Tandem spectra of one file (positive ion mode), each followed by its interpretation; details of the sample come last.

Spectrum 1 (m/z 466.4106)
55.055:10[C4H7+] 57.071:100[C4H9+] 59.050:48[C3H7O+] 67.055:29[C5H7+] 71.086:78[C5H11+] 81.071:9[C6H9+] 83.086:9[C6H11+] 85.102:61[C6H13+] 95.086:10[C7H11+] 99.117:11[C7H15+] 109.102:23[C8H13+] 117.091:19[C6H13O2+] 213.221:10[C14H29O+] 271.263:14
What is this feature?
Ion C25H56NO6+, likely [M+NH4]+ of C25H52O6; structure open. Confidence 0.95. Collision energy 27.5.
Structure candidates for C25H52O6 [M+NH4]+, most likely first: 0.17 CCCCCCCCCCOC(C)COC(C)COC(C)COC(C)COC(C)CO; 0.16 CCCCCCCCCCOCC(C)OCC(C)OCC(C)OCC(C)OCC(C)O (in silico); 0.67 none of these

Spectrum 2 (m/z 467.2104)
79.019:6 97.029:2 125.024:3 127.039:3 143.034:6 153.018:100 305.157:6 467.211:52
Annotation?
No annotation. Collision energy 27.5.

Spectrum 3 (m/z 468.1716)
57.034:15[C3H5O+] 69.034:32[C4H5O+] 73.029:47[C3H5O2+] 84.045:51[C4H6NO+] 97.029:43[C5H5O2+] 115.039:31[C5H7O3+] 126.055:73[C6H8NO2+] 138.055:64[C7H8NO2+] 144.066:12[C6H10NO3+] 168.066:20[C8H10NO3+] 186.076:16[C8H12NO4+] 204.087:100[C8H14NO5+] 211.060:15[C10H11O5+] 336.129:19[C13H22NO9+]
Which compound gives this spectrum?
Ion formula C18H30NO13+; adduct and structure open. Confidence 0.97. Collision energy 27.5.
Structure candidates for C18H31NO14 [M+H-H2O]+, most likely first: 0.27 CC(=O)NC1C(O)OC(COC2OCC(O)C(O)C2OC2OCC(O)C(O)C2O)C(O)C1O; 0.03 CC(=O)NC1C(O)OC(COC2OCC(OC3OCC(O)C(O)C3O)C(O)C2O)C(O)C1O (in silico); 0.70 none of these

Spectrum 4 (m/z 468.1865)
91.055:4[C7H7+] 93.071:7[C7H9+] 103.055:4[C8H7+] 121.065:100[C8H9O+] 137.060:4 138.091:24[C8H12NO+] 153.018:11[C7H5O4+]
Best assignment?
Tentative composition C22H30NO10+. Confidence 0.58. Collision energy 27.5.

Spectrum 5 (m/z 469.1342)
74.061:5 85.029:5[C4H5O2+] 88.113:4 98.061:3 116.071:3 139.039:100[C7H7O3+] 144.066:4 151.039:6[C8H7O3+] 153.018:5[C7H5O4+] 163.039:8[C9H7O3+] 181.050:5[C9H9O4+] 204.066:3 289.070:5 307.082:3
What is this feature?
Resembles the [M+H]+ spectrum of Phloridzin (O=C(CCc1ccc(O)cc1)c1c(O)cc(O)cc1OC1OC(CO)C(O)C(O)C1O, m/z 437.1442); the precursor differs by +O2. Ion C21H25O12+, neutral C21H24O12. The formula is firmer than the structure. Collision energy 27.5.

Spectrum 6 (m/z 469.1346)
69.034:3[C4H5O+] 85.029:10[C4H5O2+] 97.029:3[C5H5O2+] 123.044:3[C7H7O2+] 127.039:2[C6H7O3+] 133.028:4 139.039:100[C7H7O3+] 151.039:9[C8H7O3+] 153.018:7[C7H5O4+] 163.039:8[C9H7O3+] 169.050:8[C8H9O4+] 181.050:6[C9H9O4+] 205.050:3[C11H9O4+] 289.071:5
Annotation?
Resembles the [M+H]+ spectrum of Phloridzin (O=C(CCc1ccc(O)cc1)c1c(O)cc(O)cc1OC1OC(CO)C(O)C(O)C1O, m/z 437.1442); the precursor differs by +O2. Formula C21H24O12, [M+H]+. Reads as two more oxygens. The link is tentative. Collision energy 27.5.

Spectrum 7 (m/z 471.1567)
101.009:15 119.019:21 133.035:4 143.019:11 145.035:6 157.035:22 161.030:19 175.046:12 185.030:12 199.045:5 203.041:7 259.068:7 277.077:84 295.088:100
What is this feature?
No annotation. Collision energy 27.5.

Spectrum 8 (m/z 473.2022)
67.055:13[C5H7+] 69.034:36[C4H5O+] 95.050:10[C6H7O+] 105.070:14[C8H9+] 123.044:19[C7H7O2+] 133.101:20[C10H13+] 137.096:12[C9H13O+] 139.039:11[C7H7O3+] 139.112:12[C9H15O+] 147.117:10[C11H15+] 153.019:11[C7H5O4+] 189.127:16[C13H17O+] 207.138:100[C13H19O2+] 225.149:23[C13H21O3+]
Which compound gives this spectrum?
Ion C22H33O11+, likely [M+H]+ of C22H32O11; structure open. Confidence 0.92. Collision energy 27.5.

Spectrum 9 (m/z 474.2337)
55.055:4 57.071:19[C4H9+] 67.055:4[C5H7+] 70.055:7 81.070:4 85.029:3 91.055:3 93.070:3 95.086:3 121.065:5[C8H9O+] 149.024:100[C8H5O3+] 165.091:5[C10H13O2+] 205.086:10[C12H13O3+] 277.144:12[C16H21O4+]
Which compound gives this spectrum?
Ion C22H36NO10+, likely [M+NH4]+ of C22H32O10; structure open. Confidence 0.95. Collision energy 27.5.

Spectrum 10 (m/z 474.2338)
55.055:5[C4H7+] 57.071:14[C4H9+] 67.055:3 81.071:2 91.055:2 149.023:100[C8H5O3+] 175.076:5[C11H11O2+] 203.071:6[C12H11O3+] 205.087:5[C12H13O3+] 277.143:26[C16H21O4+]
Annotation?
Ion C22H36NO10+, likely [M+NH4]+ of C22H32O10; structure open. Confidence 0.97. Collision energy 27.5.

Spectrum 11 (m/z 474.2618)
55.055:10[C4H7+] 67.055:20[C5H7+] 69.071:9[C5H9+] 79.055:25[C6H7+] 81.071:19[C6H9+] 91.055:23[C7H7+] 93.070:28[C7H9+] 95.086:16[C7H11+] 105.070:24[C8H9+] 107.086:11[C8H11+] 119.086:16[C9H11+] 133.101:10[C10H13+] 302.248:18[C20H32NO+] 333.242:100[C21H33O3+]
Best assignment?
lysophosphatidylethanolamine; LPE 18:4; C23H40NO7P; [M+H]+. Collision energy 27.5.

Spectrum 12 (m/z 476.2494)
69.071:7[C5H9+] 81.071:5[C6H9+] 85.029:10[C4H5O2+] 95.086:7[C7H11+] 97.029:7[C5H5O2+] 105.070:9[C8H9+] 107.086:5[C8H11+] 119.086:29[C9H11+] 121.065:20[C8H9O+] 127.039:9[C6H7O3+] 133.101:29[C10H13+] 147.117:5[C11H15+] 153.018:11[C7H5O4+] 175.148:100[C13H19+]
Which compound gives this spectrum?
Ion C22H38NO10+, likely [M+NH4]+ of C22H34O10; structure open. Confidence 0.96. Collision energy 27.5.

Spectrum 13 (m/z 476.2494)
69.034:12[C4H5O+] 71.050:51[C4H7O+] 81.034:10[C5H5O+] 85.029:30[C4H5O2+] 87.008:13[C3H3O3+] 97.029:9[C5H5O2+] 105.019:12[C3H5O4+] 109.028:11[C6H5O2+] 121.101:29[C9H13+] 123.117:33[C9H15+] 127.039:15[C6H7O3+] 145.049:7[C6H9O4+] 193.159:100[C13H21O+] 211.169:35[C13H23O2+]
Identity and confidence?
Ion C22H38NO10+, likely [M+NH4]+ of C22H34O10; structure open. Confidence 0.98. Collision energy 27.5.
Structure candidates for C22H34O10 [M+NH4]+, most likely first: 0.30 CC1=CC(=O)CC(C)(C)C1CCC(C)OC1OC(COC(=O)CC(=O)O)C(O)C(O)C1O; 0.70 none of these

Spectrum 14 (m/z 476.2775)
55.055:9[C4H7+] 62.061:19[C2H8NO+] 67.055:26[C5H7+] 69.071:9[C5H9+] 79.055:17[C6H7+] 81.071:20[C6H9+] 91.055:7[C7H7+] 93.070:15[C7H9+] 95.086:19[C7H11+] 98.061:15[C5H8NO+] 98.985:8[H4O4P+] 105.070:7[C8H9+] 304.264:100[C20H34NO+] 335.258:38[C21H35O3+]
Annotation?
Fragments are those of a lysophosphatidylethanolamine. Mass fits LPE 18:3, C23H42NO7P, as [M+H]+. Collision energy 27.5.

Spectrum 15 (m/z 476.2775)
55.055:7[C4H7+] 57.034:7[C3H5O+] 67.055:32[C5H7+] 69.071:7[C5H9+] 79.055:15[C6H7+] 81.071:30[C6H9+] 91.055:8[C7H7+] 93.070:15[C7H9+] 95.086:20[C7H11+] 107.086:7[C8H11+] 109.102:8[C8H13+] 121.102:7[C9H13+] 304.263:11[C20H34NO+] 335.258:100[C21H35O3+]
Best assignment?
Lipid: LPE 18:3 (C23H42NO7P, [M+H]+). Collision energy 27.5.

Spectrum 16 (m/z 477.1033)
68.998:3 111.008:4 121.065:3 147.044:5[C9H7O2+] 151.076:3 153.019:3 165.091:3 175.039:10[C10H7O3+] 203.034:43[C11H7O4+] 259.061:3 315.050:100[C16H11O7+] 315.085:7 316.053:3 477.101:19[C22H21O12+ precursor]
What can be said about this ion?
Ion formula C22H21O12+; adduct and structure open. Confidence 0.99. Collision energy 27.5.

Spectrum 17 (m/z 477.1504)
91.055:2 118.065:8[C8H8N+] 145.076:100[C9H9N2+] 151.039:6[C8H7O3+] 153.018:9[C7H5O4+] 163.087:12[C9H11N2O+] 477.151:25[C22H25N2O10+ precursor]
What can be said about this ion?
C22H25N2O10+ fits the precursor and fragments; [M+H]+ of C22H24N2O10. Structure not assigned. Collision energy 27.5.

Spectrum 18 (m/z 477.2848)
55.055:39[C4H7+] 67.055:52[C5H7+] 79.055:48[C6H7+] 81.071:48[C6H9+] 91.055:49[C7H7+] 93.070:44[C7H9+] 105.070:44[C8H9+] 129.070:39[C10H9+] 131.086:46[C10H11+] 155.086:36[C12H11+] 367.226:46[C24H31O3+] 441.264:72[C27H37O5+] 459.274:70[C27H39O6+] 477.284:100[C27H41O7+ precursor]
Which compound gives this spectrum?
Ion formula C27H41O7+; adduct and structure open. Confidence 0.99. Collision energy 27.5.

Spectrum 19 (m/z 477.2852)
67.055:48[C5H7+] 79.055:38[C6H7+] 81.071:51[C6H9+] 91.055:50[C7H7+] 93.071:38[C7H9+] 105.070:50[C8H9+] 119.086:38[C9H11+] 131.086:43[C10H11+] 143.086:36[C11H11+] 145.101:35[C11H13+] 367.227:34[C24H31O3+] 441.264:60[C27H37O5+] 459.271:59 477.285:100[C27H41O7+ precursor]
Which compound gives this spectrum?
Ion formula C27H41O7+; adduct and structure open. Confidence 0.96. Collision energy 27.5.

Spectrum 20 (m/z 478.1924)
79.055:15[C6H7+] 81.071:21[C6H9+] 93.070:42[C7H9+] 105.070:16[C8H9+] 107.086:19[C8H11+] 109.065:20[C7H9O+] 121.065:23[C8H9O+] 147.117:23[C11H15+] 189.127:16[C13H17O+] 199.112:18[C14H15O+] 207.138:22[C13H19O2+] 217.122:43[C14H17O2+] 235.133:100[C14H19O3+] 253.144:33[C14H21O4+]
What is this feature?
Ion C20H32NO12+, likely [M+NH4]+ of C20H28O12; structure open. Confidence 0.97. Collision energy 27.5.

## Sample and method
Organism listed for the study: Calliandra haematocephala
Mass spectrometer: Q Exactive
Title: Reference metabolome of Calliandra haematocephala, several tissues, redundant spectra removed
